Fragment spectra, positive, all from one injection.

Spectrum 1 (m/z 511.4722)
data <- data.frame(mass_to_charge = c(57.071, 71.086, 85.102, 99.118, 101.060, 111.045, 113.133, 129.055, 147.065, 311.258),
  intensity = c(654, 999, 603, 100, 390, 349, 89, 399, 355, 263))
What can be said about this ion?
Composition C32H63O4+; not identified further. Observed at 1028 s.
Peaks:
- 311.258: C19H35O3+
- 147.065: C6H11O4+
- 129.055: C6H9O3+
- 113.133: C8H17+
- 111.045: C6H7O2+
- 101.060: C5H9O2+
- 99.118: C7H15+
- 85.102: C6H13+
- 71.086: C5H11+
- 57.071: C4H9+

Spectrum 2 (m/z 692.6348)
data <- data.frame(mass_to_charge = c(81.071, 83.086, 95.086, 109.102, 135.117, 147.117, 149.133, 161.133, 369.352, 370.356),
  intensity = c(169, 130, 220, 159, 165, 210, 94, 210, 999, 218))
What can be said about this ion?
Lipid: CE 20:3 (C47H78O2, [M+NH4]+). Observed at 1028 s.
Peaks:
- 369.352: C27H45+
- 161.133: C12H17+
- 149.133: C11H17+
- 147.117: C11H15+
- 135.117: C10H15+
- 109.102: C8H13+
- 95.086: C7H11+
- 83.086: C6H11+
- 81.071: C6H9+

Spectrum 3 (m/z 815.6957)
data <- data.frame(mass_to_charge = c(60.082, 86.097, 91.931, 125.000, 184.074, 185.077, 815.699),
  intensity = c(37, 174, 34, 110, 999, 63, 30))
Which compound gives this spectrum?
SM 42:1;O2, C47H95N2O6P, [M+H]+; sphingomyelin by its class-specific fragments. Observed at 1029 s.
Peaks:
- 815.699: precursor
- 184.074: C5H15NO4P+
- 125.000: C2H6O4P+
- 86.097: C5H12N+

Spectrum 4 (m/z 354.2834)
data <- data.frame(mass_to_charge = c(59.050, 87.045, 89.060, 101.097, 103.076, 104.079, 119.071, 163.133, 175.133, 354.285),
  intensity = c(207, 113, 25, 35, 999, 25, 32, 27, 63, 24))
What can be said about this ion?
Ion C17H40NO6+, likely [M+NH4]+ of C17H36O6; structure open. Observed at 1023 s.
Chance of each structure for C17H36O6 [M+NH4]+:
- CCCCOCCOCCOCOCCOCCOCCCC: 42%
- none of these: 58%
Peaks:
- 354.285: precursor
- 175.133: C9H19O3+ (loss of C8H21NO3)
- 103.076: C5H11O2+
- 87.045: C4H7O2+
- 59.050: C3H7O+

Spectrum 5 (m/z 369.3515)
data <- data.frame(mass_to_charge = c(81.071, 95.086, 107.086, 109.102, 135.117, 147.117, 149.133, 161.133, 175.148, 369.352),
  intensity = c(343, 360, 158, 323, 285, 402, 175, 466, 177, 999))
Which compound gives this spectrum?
Composition C27H45+; not identified further. Class: Steroids and steroid derivatives. Possibly formed in the source. Observed at 1029 s.
Peaks:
- 369.352: precursor
- 175.148: C13H19+ (loss of C14H26)
- 161.133: C12H17+
- 149.133: C11H17+
- 147.117: C11H15+
- 135.117: C10H15+
- 109.102: C8H13+
- 107.086: C8H11+
- 95.086: C7H11+
- 81.071: C6H9+

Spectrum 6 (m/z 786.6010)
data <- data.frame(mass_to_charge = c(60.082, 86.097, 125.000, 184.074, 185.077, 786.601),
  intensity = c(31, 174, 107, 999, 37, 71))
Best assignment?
phosphatidylcholine; PC 36:2; C44H84NO8P; [M+H]+. Observed at 1026 s.
Peaks:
- 786.601: precursor
- 184.074: C5H15NO4P+
- 125.000: C2H6O4P+
- 86.097: C5H12N+

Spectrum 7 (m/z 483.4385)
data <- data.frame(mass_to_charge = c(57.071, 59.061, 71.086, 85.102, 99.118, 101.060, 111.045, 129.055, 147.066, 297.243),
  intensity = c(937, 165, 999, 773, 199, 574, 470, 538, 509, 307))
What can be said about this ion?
Ion C30H59O4+, likely [M+H]+ of C30H58O4; structure open. Class: Fatty Acyls. Observed at 1029 s.
Chance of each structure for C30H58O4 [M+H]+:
- bis(10-methylundecyl) hexanedioate, CC(C)CCCCCCCCCOC(=O)CCCCC(=O)OCCCCCCCCCC(C)C: 24%
- didodecyl hexanedioate, CCCCCCCCCCCCOC(=O)CCCCC(=O)OCCCCCCCCCCCC: 9%
- bis(2-ethyldecyl) hexanedioate, CCCCCCCCC(CC)COC(=O)CCCCC(=O)OCC(CC)CCCCCCCC: 5%
- bis(2-butyloctyl) hexanedioate, CCCCCCC(CCCC)COC(=O)CCCCC(=O)OCC(CCCC)CCCCCC: 4%
- none of these: 58%
Peaks:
- 297.243: C18H33O3+ (loss of C12H26O)
- 147.066: C6H11O4+
- 129.055: C6H9O3+
- 111.045: C6H7O2+
- 101.060: C5H9O2+
- 99.118: C7H15+
- 85.102: C6H13+
- 71.086: C5H11+
- 57.071: C4H9+

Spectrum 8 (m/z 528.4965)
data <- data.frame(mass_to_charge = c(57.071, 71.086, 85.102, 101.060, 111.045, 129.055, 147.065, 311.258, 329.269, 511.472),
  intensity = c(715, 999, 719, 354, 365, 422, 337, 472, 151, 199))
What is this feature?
Ion C32H66NO4+, likely [M+NH4]+ of C32H62O4; structure open. Observed at 1024 s.
Chance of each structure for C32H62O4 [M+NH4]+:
- bis(11-methyldodecyl) hexanedioate, CC(C)CCCCCCCCCCOC(=O)CCCCC(=O)OCCCCCCCCCCC(C)C: 23%
- ditridecyl hexanedioate, CCCCCCCCCCCCCOC(=O)CCCCC(=O)OCCCCCCCCCCCCC: 6%
- bis(3-butylnonyl) hexanedioate, CCCCCCC(CCCC)CCOC(=O)CCCCC(=O)OCCC(CCCC)CCCCCC: 5%
- none of these: 66%
Peaks:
- 511.472: C32H63O4+ (loss of NH3)
- 329.269: C19H37O4+ (loss of C13H29N)
- 147.065: C6H11O4+
- 129.055: C6H9O3+
- 111.045: C6H7O2+
- 101.060: C5H9O2+
- 85.102: C6H13+
- 71.086: C5H11+
- 57.071: C4H9+

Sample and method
Organism: Homo sapiens
Acquired on: Q-Exactive
Preparation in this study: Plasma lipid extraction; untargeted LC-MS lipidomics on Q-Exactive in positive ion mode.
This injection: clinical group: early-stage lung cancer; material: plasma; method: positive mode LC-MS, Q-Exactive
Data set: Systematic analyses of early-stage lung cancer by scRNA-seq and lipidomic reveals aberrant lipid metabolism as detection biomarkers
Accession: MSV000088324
